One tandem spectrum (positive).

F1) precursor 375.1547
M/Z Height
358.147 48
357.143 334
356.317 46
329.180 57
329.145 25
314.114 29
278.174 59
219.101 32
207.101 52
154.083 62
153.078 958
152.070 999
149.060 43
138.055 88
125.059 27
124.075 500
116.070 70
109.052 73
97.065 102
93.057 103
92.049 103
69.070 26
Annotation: Ion C19H23N2O6+, likely [M+H]+ of C19H22N2O6; structure open. Estimated probability 0.76. tR 6.2 min.
Peak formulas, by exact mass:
- 92.049 C6H6N+
- 93.057 C6H7N+•
- 97.065 C6H9O+
- 116.070 C5H10NO2+
- 124.075 C7H10NO+
- 138.055 C7H8NO2+
- 149.060 C9H9O2+
- 152.070 C8H10NO2+
- 153.078 C8H11NO2+•
- 207.101 C12H15O3+ loss of C7H8N2O3
- 357.143 C19H21N2O5+ loss of H2O

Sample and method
Species named by the depositors: Alternaria
Instrument: Q Exactive
Sample: material: fungal culture extract; time: 3 weeks; method: C18 reverse phase, positive ESI, Q Exactive; extract: ethyl acetate
Dataset: Chemical and Genetic Fungal Diversity
Tags: LCMS, ALTERNARIA
